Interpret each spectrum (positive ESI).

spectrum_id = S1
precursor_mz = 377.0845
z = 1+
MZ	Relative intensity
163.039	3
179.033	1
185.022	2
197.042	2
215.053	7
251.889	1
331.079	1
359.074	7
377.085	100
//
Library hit: Chlorogenic Acid; C16H18O9; [M+Na]+; O=C(C=Cc1ccc(O)c(O)c1)OC1CC(O)(C(=O)O)CC(O)C1O. Class: Organic oxygen compounds > Organooxygen compounds. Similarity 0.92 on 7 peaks.
Annotated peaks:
m/z 163.039 C9H7O3+ caffeoyl acylium
m/z 179.033 C7H8NaO4+
m/z 185.022 C9H6NaO3+
m/z 197.042 C7H10NaO5+
m/z 215.053 C7H12NaO6+
m/z 359.074 C16H16NaO8+
m/z 377.085 C16H18NaO9+ (precursor)

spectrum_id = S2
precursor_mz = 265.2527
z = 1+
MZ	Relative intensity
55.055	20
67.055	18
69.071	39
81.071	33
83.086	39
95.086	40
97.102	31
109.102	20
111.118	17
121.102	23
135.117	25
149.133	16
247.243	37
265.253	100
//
Likely formula C18H34O2 ([M+H-H2O]+, ion C18H33O+). Class: Fatty Acyls. (p = 0.93).
Annotated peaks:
m/z 55.055 C4H7+
m/z 67.055 C5H7+
m/z 69.071 C5H9+
m/z 81.071 C6H9+
m/z 83.086 C6H11+
m/z 95.086 C7H11+
m/z 97.102 C7H13+
m/z 109.102 C8H13+
m/z 111.118 C8H15+
m/z 121.102 C9H13+
m/z 135.117 C10H15+
m/z 149.133 C11H17+
m/z 247.243 C18H31+
m/z 265.253 C18H33O+ (precursor)

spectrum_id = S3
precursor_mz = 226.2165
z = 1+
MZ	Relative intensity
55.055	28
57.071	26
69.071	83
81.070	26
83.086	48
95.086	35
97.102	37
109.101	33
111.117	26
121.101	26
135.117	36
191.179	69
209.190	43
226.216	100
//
The ion is C14H28NO+. Class: Fatty Acyls. (p = 1.00).
Annotated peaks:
m/z 55.055 C4H7+
m/z 57.071 C4H9+
m/z 69.071 C5H9+
m/z 81.070 C6H9+
m/z 83.086 C6H11+
m/z 95.086 C7H11+
m/z 97.102 C7H13+
m/z 109.101 C8H13+
m/z 111.117 C8H15+
m/z 121.101 C9H13+
m/z 191.179 C14H23+
m/z 209.190 C14H25O+
m/z 226.216 C14H28NO+ (precursor)

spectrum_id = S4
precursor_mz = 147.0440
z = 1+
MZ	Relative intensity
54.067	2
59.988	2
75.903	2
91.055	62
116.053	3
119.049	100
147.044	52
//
The ion is C9H7O2+. (p = 1.00).
Annotated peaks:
m/z 91.055 C7H7+
m/z 119.049 C8H7O+
m/z 147.044 C9H7O2+ (precursor)

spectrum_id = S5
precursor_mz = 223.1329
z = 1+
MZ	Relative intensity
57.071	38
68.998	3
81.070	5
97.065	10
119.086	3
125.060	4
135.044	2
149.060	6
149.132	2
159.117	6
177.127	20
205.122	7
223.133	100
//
Likely formula C13H18O3 ([M+H]+, ion C13H19O3+). (p = 0.91).
Annotated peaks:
m/z 57.071 C4H9+
m/z 68.998 C3HO2+
m/z 81.070 C6H9+
m/z 97.065 C6H9O+
m/z 119.086 C9H11+
m/z 125.060 C7H9O2+
m/z 135.044 C8H7O2+
m/z 149.060 C9H9O2+
m/z 149.132 C11H17+
m/z 159.117 C12H15+
m/z 177.127 C12H17O+
m/z 205.122 C13H17O2+
m/z 223.133 C13H19O3+ (precursor)

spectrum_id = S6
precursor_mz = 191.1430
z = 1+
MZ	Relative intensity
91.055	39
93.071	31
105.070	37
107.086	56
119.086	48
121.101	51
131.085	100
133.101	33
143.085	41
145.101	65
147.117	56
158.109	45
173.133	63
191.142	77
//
The ion is C13H19O+. (p = 1.00).
Annotated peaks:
m/z 91.055 C7H7+
m/z 93.071 C7H9+
m/z 105.070 C8H9+
m/z 107.086 C8H11+
m/z 119.086 C9H11+
m/z 121.101 C9H13+
m/z 131.085 C10H11+
m/z 133.101 C10H13+
m/z 143.085 C11H11+
m/z 145.101 C11H13+
m/z 147.117 C11H15+
m/z 158.109 C12H14+•
m/z 173.133 C13H17+
m/z 191.142 C13H19O+ (precursor)

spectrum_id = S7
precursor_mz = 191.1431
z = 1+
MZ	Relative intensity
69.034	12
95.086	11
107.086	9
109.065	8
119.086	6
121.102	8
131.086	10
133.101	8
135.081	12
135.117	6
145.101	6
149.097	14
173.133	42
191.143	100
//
The ion is C13H19O+. (p = 1.00).
Annotated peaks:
m/z 69.034 C4H5O+
m/z 95.086 C7H11+
m/z 107.086 C8H11+
m/z 109.065 C7H9O+
m/z 119.086 C9H11+
m/z 121.102 C9H13+
m/z 131.086 C10H11+
m/z 133.101 C10H13+
m/z 135.081 C9H11O+
m/z 135.117 C10H15+
m/z 145.101 C11H13+
m/z 149.097 C10H13O+
m/z 173.133 C13H17+
m/z 191.143 C13H19O+ (precursor)

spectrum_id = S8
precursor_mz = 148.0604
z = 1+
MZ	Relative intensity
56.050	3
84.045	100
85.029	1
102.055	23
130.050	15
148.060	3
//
Putatively glutamic acid (C5H9NO4, [M+H]+): NC(CCC(=O)O)C(=O)O. Class: Carboxylic acids and derivatives. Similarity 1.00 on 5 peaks.
Annotated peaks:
m/z 56.050 C3H6N+
m/z 84.045 C4H6NO+
m/z 85.029 C4H5O2+
m/z 102.055 C4H8NO2+
m/z 130.050 C5H8NO3+
m/z 148.060 C5H10NO4+ (precursor)

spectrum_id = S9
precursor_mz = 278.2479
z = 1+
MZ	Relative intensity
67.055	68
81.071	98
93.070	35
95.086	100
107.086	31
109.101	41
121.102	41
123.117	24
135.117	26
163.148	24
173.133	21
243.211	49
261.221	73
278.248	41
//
The ion is C18H32NO+. Class: Fatty Acyls. (p = 0.98).
Annotated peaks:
m/z 67.055 C5H7+
m/z 81.071 C6H9+
m/z 93.070 C7H9+
m/z 95.086 C7H11+
m/z 107.086 C8H11+
m/z 109.101 C8H13+
m/z 121.102 C9H13+
m/z 123.117 C9H15+
m/z 135.117 C10H15+
m/z 163.148 C12H19+
m/z 243.211 C18H27+
m/z 261.221 C18H29O+
m/z 278.248 C18H32NO+ (precursor)

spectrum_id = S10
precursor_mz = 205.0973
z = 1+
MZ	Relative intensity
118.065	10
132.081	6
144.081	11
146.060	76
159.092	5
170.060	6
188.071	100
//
Tryptophan, C11H12N2O2, [M+H]+, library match (level 2). SMILES NC(Cc1c[nH]c2ccccc12)C(=O)O Could also be O=C(O)CNCc1c[nH]c2ccccc12. Class: Organoheterocyclic compounds / Indoles and derivatives. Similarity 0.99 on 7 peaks.
Annotated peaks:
m/z 118.065 C8H8N+
m/z 132.081 C9H10N+
m/z 144.081 C10H10N+
m/z 146.060 C9H8NO+
m/z 159.092 C10H11N2+
m/z 170.060 C11H8NO+
m/z 188.071 C11H10NO2+

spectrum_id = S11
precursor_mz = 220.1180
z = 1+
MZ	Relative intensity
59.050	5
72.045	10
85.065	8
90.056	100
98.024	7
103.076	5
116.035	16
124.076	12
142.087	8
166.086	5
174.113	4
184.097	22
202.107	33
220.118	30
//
Level 2: pantothenic acid | C9H17NO5 | [M+H]+ | CC(C)(CO)C(O)C(=O)NCCC(=O)O. Belongs to Organic oxygen compounds > Organooxygen compounds.
Annotated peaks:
m/z 59.050 C3H7O+
m/z 72.045 C3H6NO+
m/z 85.065 C5H9O+
m/z 90.056 C3H8NO2+
m/z 98.024 C4H4NO2+
m/z 103.076 C5H11O2+ (*C(O)C(C)(C)CO)
m/z 116.035 C4H6NO3+ (*C(=O)NCCC(=O)O)
m/z 124.076 C7H10NO+
m/z 142.087 C7H12NO2+
m/z 166.086 C9H12NO2+
m/z 174.113 C8H16NO3+
m/z 184.097 C9H14NO3+
m/z 202.107 C9H16NO4+
m/z 220.118 C9H18NO5+ (precursor)

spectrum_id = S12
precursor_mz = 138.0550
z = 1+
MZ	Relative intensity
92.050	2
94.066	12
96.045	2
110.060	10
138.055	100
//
The ion is C7H8NO2+. Class: Pyridines and derivatives. (p = 1.00).
Annotated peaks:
m/z 92.050 C6H6N+
m/z 94.066 C6H8N+
m/z 96.045 C5H6NO+
m/z 110.060 C6H8NO+
m/z 138.055 C7H8NO2+ (precursor)

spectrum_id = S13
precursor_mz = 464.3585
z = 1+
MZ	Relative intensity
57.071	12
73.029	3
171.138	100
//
Best structure, with high confidence: Tetraethylene glycol di(2-ethylhexanoate), CCCCC(CC)C(=O)OCCOCCOCCOCCOC(=O)C(CC)CCCC (C24H46O7, [M+NH4]+). Class: Fatty Acyls. (p = 0.91).
Annotated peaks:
m/z 57.071 C4H9+ (*CCCC)
m/z 171.138 C10H19O2+ (*CCOC(=O)C(CC)CCCC)
Possible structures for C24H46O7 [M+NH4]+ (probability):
0.91 Tetraethylene glycol di(2-ethylhexanoate), CCCCC(CC)C(=O)OCCOCCOCCOCCOC(=O)C(CC)CCCC
0.09 something else

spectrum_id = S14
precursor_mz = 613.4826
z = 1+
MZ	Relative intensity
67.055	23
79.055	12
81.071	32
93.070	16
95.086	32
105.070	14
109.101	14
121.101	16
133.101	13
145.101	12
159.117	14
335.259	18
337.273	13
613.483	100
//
The ion is C39H65O5+. Class: Glycerolipids. (p = 1.00).
Annotated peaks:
m/z 67.055 C5H7+
m/z 79.055 C6H7+
m/z 81.071 C6H9+
m/z 93.070 C7H9+
m/z 95.086 C7H11+
m/z 105.070 C8H9+
m/z 109.101 C8H13+
m/z 121.101 C9H13+
m/z 133.101 C10H13+
m/z 145.101 C11H13+
m/z 159.117 C12H15+
m/z 335.259 C21H35O3+
m/z 613.483 C39H65O5+ (precursor)

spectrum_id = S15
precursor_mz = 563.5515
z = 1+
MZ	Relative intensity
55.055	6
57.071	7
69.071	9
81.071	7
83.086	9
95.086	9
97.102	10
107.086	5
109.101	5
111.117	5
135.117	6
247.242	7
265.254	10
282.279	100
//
The ion is C36H71N2O2+. Class: Fatty Acyls. (p = 1.00).
Annotated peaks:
m/z 55.055 C4H7+
m/z 57.071 C4H9+
m/z 69.071 C5H9+
m/z 81.071 C6H9+
m/z 83.086 C6H11+
m/z 95.086 C7H11+
m/z 97.102 C7H13+
m/z 107.086 C8H11+
m/z 109.101 C8H13+
m/z 111.117 C8H15+
m/z 135.117 C10H15+
m/z 247.242 C18H31+
m/z 265.254 C18H33O+
m/z 282.279 C18H36NO+

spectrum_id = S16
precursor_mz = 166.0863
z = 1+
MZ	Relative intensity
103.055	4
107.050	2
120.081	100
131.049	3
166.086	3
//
Best structure, with high confidence: Phenylalanine, NC(Cc1ccccc1)C(=O)O (C9H11NO2, [M+H]+). Class: Carboxylic acids and derivatives. (p = 0.94).
Annotated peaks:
m/z 120.081 C8H10N+ phenylalanine immonium
m/z 166.086 C9H12NO2+ (precursor)
Possible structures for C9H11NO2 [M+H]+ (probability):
0.94 Phenylalanine, NC(Cc1ccccc1)C(=O)O
0.06 something else

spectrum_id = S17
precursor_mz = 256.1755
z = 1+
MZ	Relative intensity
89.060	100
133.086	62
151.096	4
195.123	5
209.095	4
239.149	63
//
Best structure, with high confidence: pentaethylene glycol, OCCOCCOCCOCCOCCO (C10H22O6, [M+NH4]+). Class: Organooxygen compounds. (p = 0.91).
Annotated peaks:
m/z 89.060 C4H9O2+ (*CCOCCO)
m/z 133.086 C6H13O3+ (*CCOCCOCCO)
m/z 151.096 C6H15O4+ (*OCCOCCOCCO)
m/z 195.123 C8H19O5+ (*OCCOCCOCCOCCO)
m/z 239.149 C10H23O6+
Possible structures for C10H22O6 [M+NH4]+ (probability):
0.91 pentaethylene glycol, OCCOCCOCCOCCOCCO
0.09 something else

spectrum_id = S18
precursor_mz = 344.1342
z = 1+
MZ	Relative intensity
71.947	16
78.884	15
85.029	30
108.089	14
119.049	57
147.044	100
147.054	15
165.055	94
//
Likely formula C15H18O8 ([M+NH4]+, ion C15H22NO8+). (p = 0.95).
Annotated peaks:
m/z 85.029 C4H5O2+
m/z 119.049 C8H7O+
m/z 147.044 C9H7O2+
m/z 165.055 C9H9O3+
Possible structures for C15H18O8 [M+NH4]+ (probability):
0.05 Coumaroyl Hexoside, O=C(C=Cc1ccc(O)cc1)OC1OC(CO)C(O)C(O)C1O
0.04 O=C(O)C=Cc1ccccc1OC1OC(CO)C(O)C(O)C1O
0.04 O=C(C=Cc1ccccc1O)OC1OC(CO)C(O)C(O)C1O
0.87 something else

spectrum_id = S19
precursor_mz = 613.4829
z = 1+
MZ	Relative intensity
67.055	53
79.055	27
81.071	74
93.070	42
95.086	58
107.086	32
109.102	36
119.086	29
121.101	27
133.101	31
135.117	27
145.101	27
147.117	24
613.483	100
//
Likely formula C39H64O5 ([M+H]+, ion C39H65O5+). Class: Glycerolipids. (p = 0.97).
Annotated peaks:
m/z 67.055 C5H7+
m/z 79.055 C6H7+
m/z 81.071 C6H9+
m/z 93.070 C7H9+
m/z 95.086 C7H11+
m/z 107.086 C8H11+
m/z 109.102 C8H13+
m/z 119.086 C9H11+
m/z 121.101 C9H13+
m/z 133.101 C10H13+
m/z 135.117 C10H15+
m/z 145.101 C11H13+
m/z 147.117 C11H15+
m/z 613.483 C39H65O5+ (precursor)

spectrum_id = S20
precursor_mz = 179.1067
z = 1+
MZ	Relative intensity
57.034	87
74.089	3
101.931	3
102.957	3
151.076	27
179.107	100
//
Likely formula C11H14O2 ([M+H]+, ion C11H15O2+). (p = 0.92).
Annotated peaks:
m/z 57.034 C3H5O+
m/z 151.076 C9H11O2+
m/z 179.107 C11H15O2+ (precursor)
Possible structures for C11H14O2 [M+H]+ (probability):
0.43 1-(4-ethoxyphenyl)propan-1-one, CCOc1ccc(C(=O)CC)cc1
0.57 something else

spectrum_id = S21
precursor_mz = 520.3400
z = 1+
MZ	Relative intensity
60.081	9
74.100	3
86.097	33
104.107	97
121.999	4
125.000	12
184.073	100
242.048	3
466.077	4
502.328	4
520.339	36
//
Level 3: LPC 18:2 | C26H50NO7P | [M+H]+.
Annotated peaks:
m/z 60.081 C3H10N+
m/z 86.097 C5H12N+
m/z 104.107 C5H14NO+
m/z 125.000 C2H6O4P+
m/z 184.073 C5H15NO4P+
m/z 520.339 C26H51NO7P+ (precursor)

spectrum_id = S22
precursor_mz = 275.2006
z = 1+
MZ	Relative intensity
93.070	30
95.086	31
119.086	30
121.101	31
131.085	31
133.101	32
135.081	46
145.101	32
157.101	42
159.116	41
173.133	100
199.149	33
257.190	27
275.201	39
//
The ion is C18H27O2+. Class: Prenol lipids. (p = 1.00).
Annotated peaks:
m/z 93.070 C7H9+
m/z 95.086 C7H11+
m/z 119.086 C9H11+
m/z 121.101 C9H13+
m/z 131.085 C10H11+
m/z 133.101 C10H13+
m/z 135.081 C9H11O+
m/z 145.101 C11H13+
m/z 157.101 C12H13+
m/z 159.116 C12H15+
m/z 173.133 C13H17+
m/z 199.149 C15H19+
m/z 275.201 C18H27O2+ (precursor)

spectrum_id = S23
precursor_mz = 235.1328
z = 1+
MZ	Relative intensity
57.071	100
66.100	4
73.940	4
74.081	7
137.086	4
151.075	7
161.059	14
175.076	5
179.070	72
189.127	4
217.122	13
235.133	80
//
Likely formula C14H18O3 ([M+H]+, ion C14H19O3+). (p = 0.93).
Annotated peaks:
m/z 57.071 C4H9+
m/z 151.075 C9H11O2+
m/z 161.059 C10H9O2+
m/z 175.076 C11H11O2+
m/z 179.070 C10H11O3+
m/z 189.127 C13H17O+
m/z 217.122 C14H17O2+
m/z 235.133 C14H19O3+ (precursor)
Possible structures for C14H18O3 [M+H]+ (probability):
0.09 7-tert-butyl-5,8-dihydroxy-3,4-dihydro-2H-naphthalen-1-one, CC(C)(C)c1cc(O)c2c(c1O)C(=O)CCC2
0.04 1-(3-acetyl-5-tert-butyl-2-hydroxyphenyl)ethanone, CC(=O)c1cc(C(C)(C)C)cc(C(C)=O)c1O
0.04 CC(C)(C)c1cc(C(=O)O)c(O)c2c1CCC2
0.83 something else

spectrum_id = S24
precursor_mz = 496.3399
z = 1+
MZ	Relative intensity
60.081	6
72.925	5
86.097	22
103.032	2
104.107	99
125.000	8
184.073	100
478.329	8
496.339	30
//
Level 3: LPC 16:0 | C24H50NO7P | [M+H]+. The spectrum gives chain length, not branching or attachment site.
Annotated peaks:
m/z 60.081 C3H10N+
m/z 86.097 C5H12N+
m/z 104.107 C5H14NO+
m/z 125.000 C2H6O4P+
m/z 184.073 C5H15NO4P+
m/z 478.329 C24H49NO6P+
m/z 496.339 C24H51NO7P+ (precursor)

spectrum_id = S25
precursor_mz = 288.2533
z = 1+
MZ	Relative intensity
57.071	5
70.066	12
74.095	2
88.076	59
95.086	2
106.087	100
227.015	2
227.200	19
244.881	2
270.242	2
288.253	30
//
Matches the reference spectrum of Lauryl diethanolamide. Formula C16H33NO3, ion [M+H]+, structure CCCCCCCCCCCC(=O)N(CCO)CCO. Chain isomers are possible. Compound class: Lipids and lipid-like molecules > Fatty Acyls. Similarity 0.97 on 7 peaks.
Annotated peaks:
m/z 57.071 C4H9+
m/z 70.066 C4H8N+
m/z 88.076 C4H10NO+
m/z 95.086 C7H11+
m/z 106.087 C4H12NO2+
m/z 288.253 C16H34NO3+ (precursor)

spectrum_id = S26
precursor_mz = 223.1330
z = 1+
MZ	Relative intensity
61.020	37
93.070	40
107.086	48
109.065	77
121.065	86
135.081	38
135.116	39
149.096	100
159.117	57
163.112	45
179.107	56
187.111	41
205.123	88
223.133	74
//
The ion is C13H19O3+. (p = 1.00).
Annotated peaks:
m/z 93.070 C7H9+
m/z 107.086 C8H11+
m/z 109.065 C7H9O+
m/z 121.065 C8H9O+
m/z 135.081 C9H11O+
m/z 149.096 C10H13O+
m/z 159.117 C12H15+
m/z 163.112 C11H15O+
m/z 179.107 C11H15O2+
m/z 187.111 C13H15O+
m/z 205.123 C13H17O2+
m/z 223.133 C13H19O3+ (precursor)

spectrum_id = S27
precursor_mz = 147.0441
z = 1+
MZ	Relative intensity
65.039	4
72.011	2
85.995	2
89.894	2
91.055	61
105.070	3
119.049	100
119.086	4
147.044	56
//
The ion is C9H7O2+. Possibly formed in the source. (p = 1.00).
Annotated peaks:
m/z 91.055 C7H7+
m/z 119.049 C8H7O+
m/z 147.044 C9H7O2+ (precursor)

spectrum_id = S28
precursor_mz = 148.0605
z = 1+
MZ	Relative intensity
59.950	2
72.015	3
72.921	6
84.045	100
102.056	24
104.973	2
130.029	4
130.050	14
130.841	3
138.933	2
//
Best structure, with high confidence: glutamic acid, NC(CCC(=O)O)C(=O)O (C5H9NO4, [M+H]+). Class: Carboxylic acids and derivatives. (p = 0.92).
Annotated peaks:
m/z 84.045 C4H6NO+
m/z 102.056 C4H8NO2+
m/z 130.050 C5H8NO3+
Possible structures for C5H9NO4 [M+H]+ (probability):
0.92 glutamic acid, NC(CCC(=O)O)C(=O)O
0.08 something else

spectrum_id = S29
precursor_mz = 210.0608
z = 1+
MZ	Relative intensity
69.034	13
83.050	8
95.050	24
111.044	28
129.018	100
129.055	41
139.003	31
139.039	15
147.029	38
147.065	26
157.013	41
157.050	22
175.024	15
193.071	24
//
Level 2: Citric acid | C6H8O7 | [M+NH4]+ | O=C(O)CC(O)(CC(=O)O)C(=O)O. Compound class: Carboxylic acids and derivatives.
Annotated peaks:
m/z 69.034 C4H5O+
m/z 83.050 C5H7O+
m/z 129.018 C5H5O4+
m/z 147.029 C5H7O5+
m/z 157.013 C6H5O5+
m/z 175.024 C6H7O6+
